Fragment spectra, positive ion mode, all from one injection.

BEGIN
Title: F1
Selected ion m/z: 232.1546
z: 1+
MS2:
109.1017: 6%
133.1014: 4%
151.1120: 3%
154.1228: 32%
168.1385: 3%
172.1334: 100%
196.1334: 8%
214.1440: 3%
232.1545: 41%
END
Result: Composition C11H22NO4+; not identified further. Retention time: 189 s.
Peaks:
- 109.1017: C8H13+
- 133.1014: C10H13+ (CH9NO4 lost)
- 154.1228: C9H16NO+ (C2H6O3 lost)
- 172.1334: C9H18NO2+ (C2H4O2 lost)
- 196.1334: C11H18NO2+ (2 H2O lost)
- 232.1545: C11H22NO4+ precursor

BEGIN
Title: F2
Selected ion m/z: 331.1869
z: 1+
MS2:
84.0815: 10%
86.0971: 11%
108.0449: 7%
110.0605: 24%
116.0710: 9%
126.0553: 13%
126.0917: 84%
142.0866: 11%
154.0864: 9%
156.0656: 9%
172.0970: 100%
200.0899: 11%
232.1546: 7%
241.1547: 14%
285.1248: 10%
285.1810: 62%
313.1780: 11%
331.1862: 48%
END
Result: Tentative composition C15H27N2O6+. Retention time: 189 s.
Peaks:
- 84.0815: C5H10N+
- 86.0971: C5H12N+
- 108.0449: C6H6NO+
- 110.0605: C6H8NO+
- 116.0710: C5H10NO2+
- 126.0553: C6H8NO2+
- 126.0917: C7H12NO+
- 142.0866: C7H12NO2+
- 154.0864: C8H12NO2+
- 156.0656: C7H10NO3+
- 172.0970: C8H14NO3+
- 232.1546: C11H22NO4+ (C4H5NO2 lost)
- 241.1547: C12H21N2O3+ (C3H6O3 lost)
- 285.1810: C14H25N2O4+ (CH2O2 lost)
- 313.1780: C15H25N2O5+ (H2O lost)
- 331.1862: C15H27N2O6+ precursor

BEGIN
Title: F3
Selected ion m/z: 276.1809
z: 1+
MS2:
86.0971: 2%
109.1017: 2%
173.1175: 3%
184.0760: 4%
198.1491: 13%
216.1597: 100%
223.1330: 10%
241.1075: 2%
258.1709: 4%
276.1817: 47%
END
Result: Likely formula C13H25NO5 ([M+H]+, ion C13H26NO5+). Retention time: 189 s.
Peaks:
- 198.1491: C11H20NO2+ (C2H6O3 lost)
- 216.1597: C11H22NO3+ (C2H4O2 lost)
- 223.1330: C13H19O3+ (2 H2O + NH3 lost)
- 258.1709: C13H24NO4+ (H2O lost)
- 276.1817: C13H26NO5+ precursor

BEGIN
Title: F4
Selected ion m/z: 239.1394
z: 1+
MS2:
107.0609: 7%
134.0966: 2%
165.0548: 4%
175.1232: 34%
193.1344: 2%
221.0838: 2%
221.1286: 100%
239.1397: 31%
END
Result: Composition C12H19N2O3+; not identified further. Retention time: 190 s.
Ranked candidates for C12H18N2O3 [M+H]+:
- NCCCNC(Cc1ccc(O)cc1)C(=O)O 12%
- not listed 88%
Peaks:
- 107.0609: C6H7N2+
- 165.0548: C9H9O3+ (C3H10N2 lost)
- 175.1232: C11H15N2+ (CH2O2 + H2O lost)
- 221.1286: C12H17N2O2+ (H2O lost)
- 239.1397: C12H19N2O3+ precursor

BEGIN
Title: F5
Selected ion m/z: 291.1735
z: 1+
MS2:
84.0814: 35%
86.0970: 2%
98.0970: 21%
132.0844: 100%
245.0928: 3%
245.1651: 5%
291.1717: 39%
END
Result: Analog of Met-Leu (CSCCC(N)C(=O)NC(CC(C)C)C(=O)O); mass difference +28.0313, +C2H4. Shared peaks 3, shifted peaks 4. Likely C13H26N2O3S, observed as [M+H]+. The formula is firmer than the structure. Retention time: 190 s.
Peaks:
- 84.0814: C5H10N+
- 86.0970: C5H12N+
- 98.0970: C6H12N+
- 132.0844: C6H14NS+
- 291.1717: C13H27N2O3S+ precursor

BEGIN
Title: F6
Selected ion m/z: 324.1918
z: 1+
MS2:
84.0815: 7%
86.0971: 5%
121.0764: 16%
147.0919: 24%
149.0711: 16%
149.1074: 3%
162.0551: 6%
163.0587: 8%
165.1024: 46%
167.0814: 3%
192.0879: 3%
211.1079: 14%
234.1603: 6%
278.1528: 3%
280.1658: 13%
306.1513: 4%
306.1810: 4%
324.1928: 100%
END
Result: Likely formula C16H25N3O4 ([M+H]+, ion C16H26N3O4+). Retention time: 191 s.
Peaks:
- 84.0815: C5H10N+
- 86.0971: C5H12N+
- 121.0764: C7H9N2+
- 147.0919: C9H11N2+
- 149.0711: C8H9N2O+
- 149.1074: C9H13N2+
- 162.0551: C9H8NO2+
- 165.1024: C9H13N2O+
- 167.0814: C8H11N2O2+
- 211.1079: C10H15N2O3+
- 234.1603: C13H20N3O+ (C3H6O3 lost)
- 280.1658: C14H22N3O3+ (C2H4O lost)
- 306.1810: C16H24N3O3+ (H2O lost)
- 324.1928: C16H26N3O4+ precursor

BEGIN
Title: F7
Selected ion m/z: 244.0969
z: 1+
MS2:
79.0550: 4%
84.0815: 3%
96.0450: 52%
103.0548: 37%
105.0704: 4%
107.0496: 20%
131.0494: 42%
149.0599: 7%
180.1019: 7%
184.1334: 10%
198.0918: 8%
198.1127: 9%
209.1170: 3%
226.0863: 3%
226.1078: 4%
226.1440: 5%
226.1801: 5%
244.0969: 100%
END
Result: Composition C14H14NO3+; not identified further. Retention time: 191 s.
Ranked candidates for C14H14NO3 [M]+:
- 2-(3-hydroxypyridin-1-ium-1-yl)-3-phenylpropanoate, O=C(O)C(Cc1ccccc1)[n+]1cccc(O)c1 30%
- not listed 70%
Peaks:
- 79.0550: C6H7+
- 96.0450: C5H6NO+
- 103.0548: C8H7+
- 105.0704: C8H9+
- 107.0496: C7H7O+
- 131.0494: C9H7O+
- 149.0599: C9H9O2+ (C5H5NO lost)
- 198.0918: C13H12NO+ (CH2O2 lost)
- 226.0863: C14H12NO2+ (H2O lost)
- 244.0969: C14H14NO3+ precursor

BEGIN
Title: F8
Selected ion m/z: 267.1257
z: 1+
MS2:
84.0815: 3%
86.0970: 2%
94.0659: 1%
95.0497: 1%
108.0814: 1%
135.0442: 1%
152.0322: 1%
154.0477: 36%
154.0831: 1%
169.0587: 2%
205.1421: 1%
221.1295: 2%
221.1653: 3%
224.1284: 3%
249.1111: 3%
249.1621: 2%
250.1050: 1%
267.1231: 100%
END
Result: Unassigned. Retention time: 192 s.

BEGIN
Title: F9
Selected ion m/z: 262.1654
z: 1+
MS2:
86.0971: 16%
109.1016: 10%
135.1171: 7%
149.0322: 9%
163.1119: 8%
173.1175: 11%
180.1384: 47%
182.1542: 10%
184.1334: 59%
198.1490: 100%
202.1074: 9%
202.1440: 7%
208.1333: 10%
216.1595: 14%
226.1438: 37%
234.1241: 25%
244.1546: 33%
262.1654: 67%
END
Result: Likely formula C12H23NO5 ([M+H]+, ion C12H24NO5+). Retention time: 194 s.
Peaks:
- 86.0971: C5H12N+
- 109.1016: C8H13+
- 135.1171: C10H15+
- 163.1119: C11H15O+ (CH9NO4 lost)
- 173.1175: C9H17O3+ (C3H7NO2 lost)
- 180.1384: C11H18NO+ (CH6O4 lost)
- 182.1542: C11H20NO+ (CH4O4 lost)
- 184.1334: C10H18NO2+ (C2H6O3 lost)
- 198.1490: C11H20NO2+ (CH2O2 + H2O lost)
- 202.1074: C9H16NO4+ (C3H8O lost)
- 202.1440: C10H20NO3+ (C2H4O2 lost)
- 208.1333: C12H18NO2+ (3 H2O lost)
- 216.1595: C11H22NO3+ (CH2O2 lost)
- 226.1438: C12H20NO3+ (2 H2O lost)
- 244.1546: C12H22NO4+ (H2O lost)
- 262.1654: C12H24NO5+ precursor

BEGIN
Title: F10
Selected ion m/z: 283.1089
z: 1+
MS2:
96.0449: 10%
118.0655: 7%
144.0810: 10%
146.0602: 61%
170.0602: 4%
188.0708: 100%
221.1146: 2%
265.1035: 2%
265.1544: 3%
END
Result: Composition C16H15N2O3+; not identified further. Retention time: 194 s.
Ranked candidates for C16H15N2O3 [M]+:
- O=C(O)C(Cc1c[nH]c2ccccc12)[n+]1cccc(O)c1 (in silico) 23%
- not listed 77%
Peaks:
- 96.0449: C5H6NO+
- 118.0655: C8H8N+
- 144.0810: C10H10N+
- 146.0602: C9H8NO+
- 188.0708: C11H10NO2+ (C5H5NO lost)

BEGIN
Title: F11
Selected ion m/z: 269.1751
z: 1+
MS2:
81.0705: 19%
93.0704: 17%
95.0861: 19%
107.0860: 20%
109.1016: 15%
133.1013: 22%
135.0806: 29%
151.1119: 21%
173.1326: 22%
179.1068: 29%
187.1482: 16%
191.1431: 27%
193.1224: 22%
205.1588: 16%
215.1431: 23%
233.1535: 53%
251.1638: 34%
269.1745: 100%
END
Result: Likely formula C15H24O4 ([M+H]+, ion C15H25O4+). Retention time: 197 s.
Ranked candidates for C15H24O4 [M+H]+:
- Deoxydihydro-artemisinin, CC1CCC2C(C)C(O)OC3OC4(C)CCC1C32O4 7%
- CC1CCC2C(C)COC3OC4(C)CCC1C32OO4 3%
- not listed 90%
Peaks:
- 81.0705: C6H9+
- 93.0704: C7H9+
- 95.0861: C7H11+
- 107.0860: C8H11+
- 109.1016: C8H13+
- 133.1013: C10H13+
- 135.0806: C9H11O+
- 151.1119: C10H15O+
- 173.1326: C13H17+ (C2H8O4 lost)
- 179.1068: C11H15O2+ (C4H10O2 lost)
- 187.1482: C14H19+ (CH6O4 lost)
- 191.1431: C13H19O+ (C2H6O3 lost)
- 193.1224: C12H17O2+ (C3H8O2 lost)
- 205.1588: C14H21O+ (CH2O2 + H2O lost)
- 215.1431: C15H19O+ (3 H2O lost)
- 233.1535: C15H21O2+ (2 H2O lost)
- 251.1638: C15H23O3+ (H2O lost)
- 269.1745: C15H25O4+ precursor

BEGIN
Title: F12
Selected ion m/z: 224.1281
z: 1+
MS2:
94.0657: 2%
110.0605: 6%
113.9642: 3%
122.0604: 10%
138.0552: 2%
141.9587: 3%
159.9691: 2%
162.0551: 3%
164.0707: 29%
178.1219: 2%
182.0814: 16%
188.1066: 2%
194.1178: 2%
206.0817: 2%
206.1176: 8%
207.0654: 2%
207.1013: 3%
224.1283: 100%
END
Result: Composition C12H18NO3+; not identified further. Retention time: 197 s.
Peaks:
- 94.0657: C6H8N+
- 110.0605: C6H8NO+
- 122.0604: C7H8NO+
- 138.0552: C7H8NO2+ (C5H10O lost)
- 162.0551: C9H8NO2+ (C3H10O lost)
- 164.0707: C9H10NO2+ (C3H8O lost)
- 182.0814: C9H12NO3+ (C3H6 lost)
- 188.1066: C12H14NO+ (2 H2O lost)
- 194.1178: C11H16NO2+ (CH2O lost)
- 206.1176: C12H16NO2+ (H2O lost)
- 207.1013: C12H15O3+ (NH3 lost)
- 224.1283: C12H18NO3+ precursor

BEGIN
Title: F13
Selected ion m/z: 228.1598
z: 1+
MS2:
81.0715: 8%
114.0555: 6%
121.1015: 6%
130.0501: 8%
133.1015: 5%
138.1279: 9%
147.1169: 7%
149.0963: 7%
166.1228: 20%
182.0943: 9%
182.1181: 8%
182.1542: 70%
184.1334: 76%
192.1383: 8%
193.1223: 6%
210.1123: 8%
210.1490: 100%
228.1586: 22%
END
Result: Composition C12H22NO3+; not identified further. Retention time: 198 s.
Peaks:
- 114.0555: C5H8NO2+
- 130.0501: C5H8NO3+ (C7H14 lost)
- 133.1015: C10H13+ (C2H9NO3 lost)
- 138.1279: C9H16N+ (C3H6O3 lost)
- 147.1169: C11H15+ (CH7NO3 lost)
- 149.0963: C10H13O+ (C2H9NO2 lost)
- 166.1228: C10H16NO+ (C2H6O2 lost)
- 182.1181: C10H16NO2+ (C2H6O lost)
- 182.1542: C11H20NO+ (CH2O2 lost)
- 184.1334: C10H18NO2+ (C2H4O lost)
- 192.1383: C12H18NO+ (2 H2O lost)
- 193.1223: C12H17O2+ (H2O + NH3 lost)
- 210.1490: C12H20NO2+ (H2O lost)
- 228.1586: C12H22NO3+ precursor

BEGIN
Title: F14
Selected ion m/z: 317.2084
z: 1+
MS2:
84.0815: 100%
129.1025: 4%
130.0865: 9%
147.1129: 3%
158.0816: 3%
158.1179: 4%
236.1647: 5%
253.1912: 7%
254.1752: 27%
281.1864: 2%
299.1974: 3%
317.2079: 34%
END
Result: Likely formula C15H28N2O5 ([M+H]+, ion C15H29N2O5+). Retention time: 200 s.
Ranked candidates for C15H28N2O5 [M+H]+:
- 9-[[(5S)-5-amino-5-carboxypentyl]amino]-9-oxononanoic acid, NC(CCCCNC(=O)CCCCCCCC(=O)O)C(=O)O 34%
- 9-[[(1S)-5-amino-1-carboxypentyl]amino]-9-oxononanoic acid, NCCCCC(NC(=O)CCCCCCCC(=O)O)C(=O)O (in silico) 13%
- not listed 53%
Peaks:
- 84.0815: C5H10N+
- 129.1025: C6H13N2O+
- 130.0865: C6H12NO2+
- 158.1179: C8H16NO2+
- 236.1647: C14H22NO2+ (CH7NO3 lost)
- 253.1912: C14H25N2O2+ (CH2O2 + H2O lost)
- 254.1752: C14H24NO3+ (CH5NO2 lost)
- 317.2079: C15H29N2O5+ precursor

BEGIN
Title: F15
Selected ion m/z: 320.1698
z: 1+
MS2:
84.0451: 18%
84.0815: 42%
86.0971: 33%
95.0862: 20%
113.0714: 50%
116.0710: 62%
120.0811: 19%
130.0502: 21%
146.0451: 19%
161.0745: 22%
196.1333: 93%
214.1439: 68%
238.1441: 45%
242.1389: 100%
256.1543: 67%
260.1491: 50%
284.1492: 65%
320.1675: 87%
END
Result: No confident match or formula. Retention time: 200 s.

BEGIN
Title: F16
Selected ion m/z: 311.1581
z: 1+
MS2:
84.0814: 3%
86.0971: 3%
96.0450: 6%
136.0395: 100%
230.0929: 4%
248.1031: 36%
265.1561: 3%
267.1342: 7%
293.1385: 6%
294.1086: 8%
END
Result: Not annotated. Retention time: 201 s.

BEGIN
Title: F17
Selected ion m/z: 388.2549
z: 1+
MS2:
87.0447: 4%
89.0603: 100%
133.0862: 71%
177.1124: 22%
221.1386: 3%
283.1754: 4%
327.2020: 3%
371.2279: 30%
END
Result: Best structure, with high confidence: Octaethylene glycol, OCCOCCOCCOCCOCCOCCOCCOCCO (C16H34O9, [M+NH4]+). Retention time: 202 s.
Ranked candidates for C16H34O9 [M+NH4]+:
- Octaethylene glycol, OCCOCCOCCOCCOCCOCCOCCOCCO 91%
- not listed 9%
Peaks:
- 89.0603: C4H9O2+ (*CCOCCO)
- 133.0862: C6H13O3+ (*CCOCCOCCO)
- 177.1124: C8H17O4+ (*CCOCCOCCOCCO)
- 371.2279: C16H35O9+ (NH3 lost)

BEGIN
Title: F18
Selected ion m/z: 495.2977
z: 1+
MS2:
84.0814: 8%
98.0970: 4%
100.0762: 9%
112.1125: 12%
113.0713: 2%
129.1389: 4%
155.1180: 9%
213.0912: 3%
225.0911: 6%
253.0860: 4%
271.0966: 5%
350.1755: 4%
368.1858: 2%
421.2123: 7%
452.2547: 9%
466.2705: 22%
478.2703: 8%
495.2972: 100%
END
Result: Likely formula C28H38N4O4 ([M+H]+, ion C28H39N4O4+). Retention time: 202 s.
Ranked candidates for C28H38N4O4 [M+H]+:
- O=C1CC2NCCCNCCCCN(CCCN1)C(=O)CCc1ccc(O)c(c1)Oc1ccc2cc1 (in silico) 18%
- not listed 82%
Peaks:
- 84.0814: C5H10N+
- 98.0970: C6H12N+
- 100.0762: C5H10NO+
- 112.1125: C7H14N+
- 113.0713: C5H9N2O+
- 129.1389: C7H17N2+
- 155.1180: C8H15N2O+
- 213.0912: C14H13O2+
- 225.0911: C15H13O2+
- 253.0860: C16H13O3+
- 271.0966: C16H15O4+
- 350.1755: C22H24NO3+
- 368.1858: C22H26NO4+
- 421.2123: C25H29N2O4+ (C3H10N2 lost)
- 452.2547: C26H34N3O4+ (C2H5N lost)
- 466.2705: C27H36N3O4+ (CH3N lost)
- 478.2703: C28H36N3O4+ (NH3 lost)
- 495.2972: C28H39N4O4+ precursor

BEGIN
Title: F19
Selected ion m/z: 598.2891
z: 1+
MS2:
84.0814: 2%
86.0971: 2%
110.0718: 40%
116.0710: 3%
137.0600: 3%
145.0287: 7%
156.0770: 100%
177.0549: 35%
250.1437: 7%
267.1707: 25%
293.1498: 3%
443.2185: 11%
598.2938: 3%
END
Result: No annotation. Retention time: 202 s.

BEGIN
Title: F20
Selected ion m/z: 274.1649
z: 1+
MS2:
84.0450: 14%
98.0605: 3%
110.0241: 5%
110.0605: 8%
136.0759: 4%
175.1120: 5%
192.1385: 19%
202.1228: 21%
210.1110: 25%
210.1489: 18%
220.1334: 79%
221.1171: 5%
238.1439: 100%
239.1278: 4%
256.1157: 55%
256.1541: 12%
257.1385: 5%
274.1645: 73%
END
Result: Likely formula C13H23NO5 ([M+H]+, ion C13H24NO5+). Retention time: 203 s.
Ranked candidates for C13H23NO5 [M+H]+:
- NC(CCC(=O)O)C(=O)CCCCCCCC(=O)O (in silico) 15%
- not listed 85%
Peaks:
- 84.0450: C4H6NO+
- 110.0241: C5H4NO2+
- 110.0605: C6H8NO+
- 136.0759: C8H10NO+
- 175.1120: C12H15O+ (CH9NO4 lost)
- 192.1385: C12H18NO+ (CH6O4 lost)
- 202.1228: C13H16NO+ (H8O4 lost)
- 210.1489: C12H20NO2+ (CH2O2 + H2O lost)
- 220.1334: C13H18NO2+ (3 H2O lost)
- 221.1171: C13H17O3+ (2 H2O + NH3 lost)
- 238.1439: C13H20NO3+ (2 H2O lost)
- 239.1278: C13H19O4+ (H2O + NH3 lost)
- 256.1541: C13H22NO4+ (H2O lost)
- 257.1385: C13H21O5+ (NH3 lost)
- 274.1645: C13H24NO5+ precursor

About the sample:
Source: Mus musculus
Acquired on: Q Exactive
Study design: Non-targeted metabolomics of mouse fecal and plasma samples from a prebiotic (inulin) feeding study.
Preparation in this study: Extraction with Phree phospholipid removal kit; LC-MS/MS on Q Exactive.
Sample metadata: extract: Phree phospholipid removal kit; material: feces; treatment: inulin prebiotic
Project: Plasma and Fecal Samples
Keywords: metabolomics, plasma
